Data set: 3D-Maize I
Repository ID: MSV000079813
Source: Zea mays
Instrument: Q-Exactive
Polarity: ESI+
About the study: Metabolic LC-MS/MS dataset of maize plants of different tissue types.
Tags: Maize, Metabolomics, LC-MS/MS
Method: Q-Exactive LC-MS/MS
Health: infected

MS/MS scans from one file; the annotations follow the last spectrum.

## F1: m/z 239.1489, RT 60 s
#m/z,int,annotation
89.0603,100,C4H9O2+
133.0860,53,C6H13O3+
172.0986,3,
188.9264,3,
194.9438,14,
195.1256,10,
217.9626,10,
239.1523,7,C10H23O6+ precursor
## F2: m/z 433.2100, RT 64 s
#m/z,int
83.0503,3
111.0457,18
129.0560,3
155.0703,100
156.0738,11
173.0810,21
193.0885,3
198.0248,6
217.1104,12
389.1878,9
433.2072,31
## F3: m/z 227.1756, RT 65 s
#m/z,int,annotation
84.0459,5,
90.9781,3,
98.9760,7,
100.1138,4,
114.0916,100,C6H12NO+
115.0964,7,
116.9879,5,
118.0877,3,
135.0455,3,
143.0032,4,
145.0301,3,
158.9987,7,
161.0143,4,
163.0388,20,
163.9425,3,
164.0446,3,
170.0835,5,
177.0075,7,
183.1134,6,C9H15N2O2+ (C3H8 lost)
185.0142,3,
194.0448,17,
227.1753,12,C12H23N2O2+ precursor
## F4: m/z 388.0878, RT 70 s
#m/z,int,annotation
135.0458,5,
145.0305,5,
155.0704,12,C8H11O3+
163.0390,100,C9H7O3+
164.0438,11,
207.0655,5,C11H11O4+
## F5: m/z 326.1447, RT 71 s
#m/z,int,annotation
81.0342,10,C5H5O+
85.0290,74,C4H5O2+
87.0091,30,
89.0610,4,
97.0289,28,C5H5O2+
99.0444,9,C5H7O2+
105.0187,100,C3H5O4+
106.0233,5,
109.0288,23,C6H5O2+
127.0392,75,C6H7O3+
128.0427,8,
133.0875,4,
145.0497,28,C6H9O4+
148.0412,5,
159.0291,12,C6H7O5+
231.0498,22,C9H11O7+ (C3H13NO2 lost)
249.0643,7,
## F6: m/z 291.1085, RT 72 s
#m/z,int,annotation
81.0342,43,C5H5O+
85.0292,27,C4H5O2+
87.0087,12,C3H3O3+
87.0450,5,C4H7O2+
97.0297,6,
99.0456,18,
105.0198,4,
109.0288,46,C6H5O2+
112.9500,3,
127.0392,100,C6H7O3+
128.0440,6,
139.0405,5,
198.0181,3,
231.0528,4,
259.1170,4,
## F7: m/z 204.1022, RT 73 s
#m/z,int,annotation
87.0446,18,C4H7O2+
101.0601,21,C5H9O2+
118.0654,7,C8H8N+ (C4H6O2 lost)
130.0881,10,
132.0827,4,
144.0810,14,C10H10N+ (C2H4O2 lost)
144.1036,4,
146.0601,72,C9H8NO+ (C3H6O lost)
147.0440,56,C9H7O2+ (C3H7N lost)
148.0478,6,
158.0813,7,
159.0925,6,
170.0625,4,
188.0471,3,
188.0706,100,C11H10NO2+ (CH4 lost)
189.0769,8,
204.1020,85,C12H14NO2+ precursor
## F8: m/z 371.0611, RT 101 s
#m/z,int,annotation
117.0338,4,
135.0442,8,C8H7O2+
145.0285,11,C9H5O2+
147.0441,14,C9H7O2+
163.0390,100,C9H7O3+
164.0440,12,
## F9: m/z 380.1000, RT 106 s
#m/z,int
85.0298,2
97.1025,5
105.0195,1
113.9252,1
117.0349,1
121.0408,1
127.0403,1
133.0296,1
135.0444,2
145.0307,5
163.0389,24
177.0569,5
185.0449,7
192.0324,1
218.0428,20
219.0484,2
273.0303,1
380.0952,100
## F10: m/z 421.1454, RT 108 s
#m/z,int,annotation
163.0414,4,
166.0522,5,
196.0605,15,C9H10NO4+
209.0320,8,
224.0250,3,
224.0554,100,C10H10NO5+
225.0623,13,
242.0658,20,C10H12NO6+
243.0736,3,
## F11: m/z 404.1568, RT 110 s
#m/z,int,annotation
85.0290,10,C4H5O2+
119.0497,4,C8H7O+
131.0856,7,C10H11+
145.0495,4,
147.0442,6,C9H7O2+
163.0392,4,C9H7O3+
175.0415,25,
176.0450,4,
177.0572,5,
180.0682,5,
191.1067,7,C12H15O2+
207.0382,3,
207.0651,100,C11H11O4+
207.1409,4,
208.0646,44,
209.0689,4,
209.1171,18,C12H17O3+
224.0553,12,C10H10NO5+
225.0757,27,C11H13O5+
226.0767,7,
227.1276,7,C12H19O4+
244.0582,6,
## F12: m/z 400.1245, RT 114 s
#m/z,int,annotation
79.0549,5,C6H7+
81.0343,5,C5H5O+
81.0713,6,
85.0290,14,C4H5O2+
97.0299,4,
109.0289,9,C6H5O2+
117.0351,3,
127.0391,15,C6H7O3+
145.0285,31,C9H5O2+
152.0706,8,C8H10NO2+
166.0870,4,C9H12NO2+
177.0336,3,
177.0547,100,C10H9O3+
182.0839,3,
194.0841,11,
218.0848,4,
260.0915,9,C14H14NO4+
## F13: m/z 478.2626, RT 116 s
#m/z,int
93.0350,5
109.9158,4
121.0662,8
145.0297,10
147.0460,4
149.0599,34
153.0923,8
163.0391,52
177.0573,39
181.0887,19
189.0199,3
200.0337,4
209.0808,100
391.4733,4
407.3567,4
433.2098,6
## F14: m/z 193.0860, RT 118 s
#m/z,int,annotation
105.0703,14,C8H9+ (C3H4O3 lost)
110.0604,5,
117.0338,9,C8H5O+ (C3H8O2 lost)
133.0649,18,C9H9O+ (C2H4O2 lost)
135.0442,23,C8H7O2+ (C3H6O lost)
145.0285,60,C9H5O2+ (C2H8O lost)
149.0595,8,C9H9O2+ (C2H4O lost)
161.0597,25,C10H9O2+ (CH4O lost)
163.0389,7,C9H7O3+ (C2H6 lost)
166.0498,12,
177.0547,100,C10H9O3+ (CH4 lost)
193.0860,65,C11H13O3+ precursor
## F15: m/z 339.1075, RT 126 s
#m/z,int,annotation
85.0291,7,C4H5O2+
97.0301,3,
105.0186,7,C3H5O4+
119.0495,7,C8H7O+
127.0392,9,C6H7O3+
145.0286,4,
145.0498,3,
147.0441,100,C9H7O2+
148.0474,12,
177.0547,11,C10H9O3+
249.0390,4,C12H9O6+ (C4H10O2 lost)
## F16: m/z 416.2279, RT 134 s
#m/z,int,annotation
81.0712,12,
84.0817,6,C5H10N+
99.0453,8,C5H7O2+
102.0929,10,
115.0406,9,
123.1186,37,
133.0875,8,
145.0498,24,C6H9O4+
151.0767,6,C9H11O2+
159.0675,21,C10H9NO+•
167.0725,7,
177.0558,6,C10H9O3+
196.0636,11,
202.1074,88,C9H16NO4+
203.1127,10,
208.0636,28,
216.1229,100,C10H18NO4+
217.1298,10,
221.1172,20,C13H17O3+
227.0954,9,
251.0993,7,
416.2284,75,C20H34NO8+ precursor
## F17: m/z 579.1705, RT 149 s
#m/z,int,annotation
85.0290,25,C4H5O2+
283.0598,78,C16H11O5+
284.0630,16,
295.0597,14,C17H11O5+
299.0548,23,C16H11O6+
313.0702,100,C17H13O6+
314.0737,20,
325.0704,26,C18H13O6+
337.0704,86,C19H13O6+
338.0743,24,
343.0812,12,C18H15O7+
349.0706,20,
355.0807,23,C19H15O7+
367.0811,31,C20H15O7+
379.0815,39,
381.0960,25,C21H17O7+
393.0973,13,
397.0917,20,C21H17O8+
399.1076,32,C21H19O8+
415.1025,33,C21H19O9+
417.1173,20,C21H21O9+
433.1130,38,C21H21O10+
## F18: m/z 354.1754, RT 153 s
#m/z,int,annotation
81.0341,12,C5H5O+
85.0290,93,C4H5O2+
87.0082,33,C3H3O3+
97.0289,40,C5H5O2+
99.0446,14,C5H7O2+
105.0186,100,C3H5O4+
106.0226,5,
109.0288,29,C6H5O2+
127.0392,90,C6H7O3+
128.0440,6,
145.0495,35,C6H9O4+
147.0458,5,
159.0311,15,C9H5NO2+•
163.0405,5,
189.0426,6,
231.0537,24,
## F19: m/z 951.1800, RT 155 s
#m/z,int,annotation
185.0420,8,C6H10NaO5+
324.0235,5,
325.0315,12,C15H10NaO7+
487.0845,100,
488.0879,23,
## F20: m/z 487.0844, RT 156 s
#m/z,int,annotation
85.0286,1,
185.0420,14,C6H10NaO5+
186.0456,1,
324.0237,11,C15H9NaO7+•
325.0312,23,C15H10NaO7+
326.0349,4,
487.0846,100,C21H20NaO12+ precursor
## F21: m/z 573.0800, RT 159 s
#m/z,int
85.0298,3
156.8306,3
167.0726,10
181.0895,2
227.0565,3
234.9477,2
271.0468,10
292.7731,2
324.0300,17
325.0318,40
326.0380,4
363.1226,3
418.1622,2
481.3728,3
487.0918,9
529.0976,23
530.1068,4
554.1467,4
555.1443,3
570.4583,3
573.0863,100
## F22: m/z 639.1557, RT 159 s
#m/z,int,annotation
83.0497,4,C5H7O+
85.0290,13,C4H5O2+
111.0444,4,C6H7O2+
129.0547,8,C6H9O3+
157.0495,12,C7H9O4+
175.0601,3,
287.0549,9,C15H11O6+
301.0706,3,
303.0498,100,C15H11O7+
304.0531,19,
331.0811,6,C17H15O7+
## F23: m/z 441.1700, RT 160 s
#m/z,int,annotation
85.0300,2,
85.0849,2,
93.0713,3,
123.0455,12,
139.0409,4,
143.0957,3,
168.1401,4,
193.1217,4,
265.0911,3,C8H18NaO8+
287.0370,33,C9H12NaO9+
289.0523,20,C9H14NaO9+
290.0625,3,
355.1765,6,C18H27O7+ (CH3NaO3 lost)
379.1748,4,C18H28NaO7+ (CH2O3 lost)
397.1838,38,C18H30NaO8+ (CO2 lost)
398.1912,4,
423.1699,10,
441.1723,100,C19H30NaO10+ precursor
## F24: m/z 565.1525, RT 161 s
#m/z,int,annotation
273.0439,35,
295.0600,54,C17H11O5+
301.0340,100,C15H9O7+
301.1190,28,
307.0597,39,C18H11O5+
325.0766,30,C11H17O11+
331.0819,27,C17H15O7+
337.0760,29,C12H17O11+
349.0768,36,C13H17O11+
361.0709,32,
379.0811,55,
391.0806,80,
392.0843,26,
405.1196,27,C20H21O9+
409.0912,62,
421.0923,24,C23H17O8+
475.1026,30,C26H19O9+ (H10O5 lost)
481.1126,60,C25H21O10+ (CH8O4 lost)
493.1122,59,C26H21O10+ (H8O4 lost)
511.1237,67,C26H23O11+ (3 H2O lost)
512.1268,25,
529.1334,42,C26H25O12+ (2 H2O lost)
## F25: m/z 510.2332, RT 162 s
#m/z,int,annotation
85.0290,9,C4H5O2+
129.0713,4,
137.0616,18,
157.0649,17,C11H9O+
175.0780,6,
177.0937,5,
189.0909,100,C12H13O2+
190.0944,17,
207.1014,45,C12H15O3+
208.1083,7,
287.0563,3,
302.1021,83,C16H16NO5+
303.0525,11,
303.1052,18,
330.0970,33,C14H18O9+•
331.1016,8,
348.1134,7,

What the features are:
F1 (239.1489): Composition C10H23O6+; not identified further. Possibly formed in the source. Estimated probability 1.00.
F2 (433.2100): Not annotated.
F3 (227.1756): Composition C12H23N2O2+; not identified further.
F4 (388.0878): Ion C15H18NO11+, likely [M+NH4]+ of C15H14O11; structure open.
Structure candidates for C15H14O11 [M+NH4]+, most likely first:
2-O-Caffeoylhydroxycitric acid, O=C(O)CC(O)(C(=O)O)C(OC(=O)C=Cc1ccc(O)c(O)c1)C(=O)O 0.23
none of these 0.77
F5 (326.1447): Ion C12H24NO9+, likely [M+NH4]+ of C12H20O9; structure open.
Structure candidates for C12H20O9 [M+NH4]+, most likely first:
CC(C)OC1OC(COC(=O)CC(=O)O)C(O)C(O)C1O (in silico) 0.15
CCCOC1OC(COC(=O)CC(=O)O)C(O)C(O)C1O (in silico) 0.07
none of these 0.78
F6 (291.1085): Composition C12H19O8+; not identified further.
Structure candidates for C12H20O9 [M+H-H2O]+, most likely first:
CC(C)OC1OC(COC(=O)CC(=O)O)C(O)C(O)C1O (in silico) 0.18
none of these 0.82
F7 (204.1022): Composition C12H14NO2+; not identified further. Estimated probability 1.00.
Structure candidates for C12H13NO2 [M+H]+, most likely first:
N-cyclopropyl-3-(4-hydroxyphenyl)prop-2-enamide, O=C(C=Cc1ccc(O)cc1)NC1CC1 0.45
4-(5-hydroxy-1H-indol-3-yl)butan-2-one, CC(=O)CCc1c[nH]c2ccc(O)cc12 0.05
3-(4-hydroxyphenyl)-N-prop-2-enylprop-2-enamide, C=CCNC(=O)C=Cc1ccc(O)cc1 0.05
none of these 0.45
F8 (371.0611): Ion C15H15O11+, likely [M+H]+ of C15H14O11; structure open. Estimated probability 0.98.
Structure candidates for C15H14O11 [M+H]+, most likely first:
2-O-Caffeoylhydroxycitric acid, O=C(O)CC(O)(C(=O)O)C(OC(=O)C=Cc1ccc(O)c(O)c1)C(=O)O 0.17
none of these 0.83
F9 (380.1000): No annotation.
F10 (421.1454): Ion C16H25N2O11+, likely [M+NH4]+ of C16H21NO11; structure open. Estimated probability 0.98.
Structure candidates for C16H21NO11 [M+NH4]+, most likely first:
COc1ccc2c(c1OC)OC(OC1OC(CO)C(O)C(O)C1O)C(=O)N2O 0.30
none of these 0.70
F11 (404.1568): Composition C17H26NO10+; not identified further.
F12 (400.1245): Composition C17H22NO10+; not identified further. Estimated probability 0.98.
F13 (478.2626): No annotation.
F14 (193.0860): Composition C11H13O3+; not identified further. Estimated probability 1.00.
F15 (339.1075): Composition C16H19O8+; not identified further.
F16 (416.2279): Ion C20H34NO8+, likely [M+H]+ of C20H33NO8; structure open. Estimated probability 0.92.
F17 (579.1705): Composition C27H31O14+; not identified further. Estimated probability 1.00.
F18 (354.1754): Ion C14H28NO9+, likely [M+NH4]+ of C14H24O9; structure open. Estimated probability 1.00.
Structure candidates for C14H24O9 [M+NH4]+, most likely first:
CC(C)CCOC1OC(COC(=O)CC(=O)O)C(O)C(O)C1O (in silico) 0.07
CCCCCOC1OC(COC(=O)CC(=O)O)C(O)C(O)C1O (in silico) 0.05
none of these 0.88
F19 (951.1800): Composition C42H40NaO24+; not identified further. Likely class: Flavonoids. Estimated probability 0.98.
F20 (487.0844): Composition C21H20NaO12+; not identified further.
F21 (573.0800): Unknown.
F22 (639.1557): Composition C28H31O17+; not identified further.
F23 (441.1700): Ion C19H30NaO10+, likely [M+Na]+ of C19H30O10; structure open. Estimated probability 0.93.
Structure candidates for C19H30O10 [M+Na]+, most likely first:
CC(C)C1=CC(OC2OC(COC(=O)CC(=O)O)C(O)C(O)C2O)C(C)(O)CC1 0.09
C=CC(C)(O)CCC=C(C)COC1OC(COC(=O)CC(=O)O)C(O)C(O)C1O (in silico) 0.04
none of these 0.87
F24 (565.1525): Schaftoside, O=c1cc(-c2ccc(O)cc2)oc2c(C3OCC(O)C(O)C3O)c(O)c(C3OC(CO)C(O)C(O)C3O)c(O)c12 or a close isomer (C26H28O14, [M+H]+).
Structure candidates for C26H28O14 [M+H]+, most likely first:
Schaftoside, O=c1cc(-c2ccc(O)cc2)oc2c(C3OCC(O)C(O)C3O)c(O)c(C3OC(CO)C(O)C(O)C3O)c(O)c12 0.12
Isoschaftoside, O=c1cc(-c2ccc(O)cc2)oc2c(C3OC(CO)C(O)C(O)C3O)c(O)c(C3OCC(O)C(O)C3O)c(O)c12 0.08
O=c1c(C2OCC(O)C(O)C2O)c(-c2ccc(O)cc2)oc2cc(O)c(C3OC(CO)C(O)C(O)C3O)c(O)c12 0.04
none of these 0.76
F25 (510.2332): Composition C25H36NO10+; not identified further.
